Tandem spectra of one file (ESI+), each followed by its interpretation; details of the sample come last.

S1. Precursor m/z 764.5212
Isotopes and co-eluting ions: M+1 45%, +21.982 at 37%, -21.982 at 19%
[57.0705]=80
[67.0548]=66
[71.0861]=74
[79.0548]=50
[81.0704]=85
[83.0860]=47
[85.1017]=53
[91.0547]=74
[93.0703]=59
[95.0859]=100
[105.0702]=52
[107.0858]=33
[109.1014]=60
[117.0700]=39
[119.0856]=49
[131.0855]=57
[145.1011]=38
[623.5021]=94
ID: Fragments: 95.0859 C7H11+, 81.0704 C6H9+. PE 38:6, C43H74NO8P, [M+H]+; phosphatidylethanolamine by its class-specific fragments. RT = 0.6 min Collision energy 30.

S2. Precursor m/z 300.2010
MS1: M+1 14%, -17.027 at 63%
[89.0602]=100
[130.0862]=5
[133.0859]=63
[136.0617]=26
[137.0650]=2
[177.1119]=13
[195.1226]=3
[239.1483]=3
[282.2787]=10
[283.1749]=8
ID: C12H26O7, seen as [M+NH4]+; assigned to Hexaethylene glycol, OCCOCCOCCOCCOCCOCCO. Estimated probability 0.92. RT = 0.6 min Collision energy 30.
Ranked candidates for C12H26O7 [M+NH4]+: Hexaethylene glycol, OCCOCCOCCOCCOCCOCCO, p=0.92 | other, p=0.08

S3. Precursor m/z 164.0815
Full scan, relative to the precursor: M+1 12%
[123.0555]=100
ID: Composition C8H10N3O+; not identified further. Estimated probability 0.98. RT = 0.7 min Collision energy 30.

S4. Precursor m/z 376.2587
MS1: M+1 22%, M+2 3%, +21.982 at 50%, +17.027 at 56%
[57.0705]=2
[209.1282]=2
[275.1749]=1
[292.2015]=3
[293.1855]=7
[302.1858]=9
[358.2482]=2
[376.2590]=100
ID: Composition C21H34N3O3+; not identified further. Likely class: Benzene and substituted derivatives. Estimated probability 0.93. RT = 0.6 min Collision energy 30.

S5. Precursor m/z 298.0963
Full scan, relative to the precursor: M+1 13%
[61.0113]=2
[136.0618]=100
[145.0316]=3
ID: C11H15N5O3S, seen as [M+H]+. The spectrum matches 5'-methylthioadenosine, O1C(CSC)C(O)C(O)C1n1cnc2c(N)ncnc21 (MSI level 2). RT = 0.7 min Collision energy 30.

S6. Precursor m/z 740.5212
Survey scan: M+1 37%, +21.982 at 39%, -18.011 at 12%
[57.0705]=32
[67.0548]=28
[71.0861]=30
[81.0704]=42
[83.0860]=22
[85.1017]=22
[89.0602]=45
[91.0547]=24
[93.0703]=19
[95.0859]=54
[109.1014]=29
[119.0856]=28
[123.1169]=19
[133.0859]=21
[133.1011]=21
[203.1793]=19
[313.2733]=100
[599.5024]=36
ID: Level 3: PE 36:4 | C41H74NO8P | [M+H]+. RT = 0.7 min Collision energy 30.

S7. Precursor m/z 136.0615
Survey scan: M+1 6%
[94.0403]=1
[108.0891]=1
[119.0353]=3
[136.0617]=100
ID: Main product ions: 119.0353 C5H3N4+, 94.0403 C4H4N3+. Composition C5H6N5+; not identified further. Estimated probability 1.00. RT = 0.7 min Collision energy 30.

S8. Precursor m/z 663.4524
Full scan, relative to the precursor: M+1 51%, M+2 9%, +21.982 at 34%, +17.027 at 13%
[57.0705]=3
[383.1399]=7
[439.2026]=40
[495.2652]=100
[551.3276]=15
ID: Fragments: 551.3276 C34H48O4P+, 495.2652 C30H40O4P+, 439.2026 C26H32O4P+, 383.1399 C22H24O4P+. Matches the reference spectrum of Tris(2,4-di-tert-butylphenyl)phosphate. Formula C42H63O4P, ion [M+H]+, structure CC(C)(C)c1ccc(OP(=O)(Oc2ccc(C(C)(C)C)cc2C(C)(C)C)Oc2ccc(C(C)(C)C)cc2C(C)(C)C)c(C(C)(C)C)c1. RT = 0.6 min Collision energy 30.

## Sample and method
Source: Mus musculus
MS platform: Thermo Q Exactive HF-X Orbitrap
Treatment: fasting 18 h
Material: Liver
Genotype: hepatic Pptc7 knockout
Extract: acetonitrile/methanol/water 4/4/2
Method: HILIC positive mode
This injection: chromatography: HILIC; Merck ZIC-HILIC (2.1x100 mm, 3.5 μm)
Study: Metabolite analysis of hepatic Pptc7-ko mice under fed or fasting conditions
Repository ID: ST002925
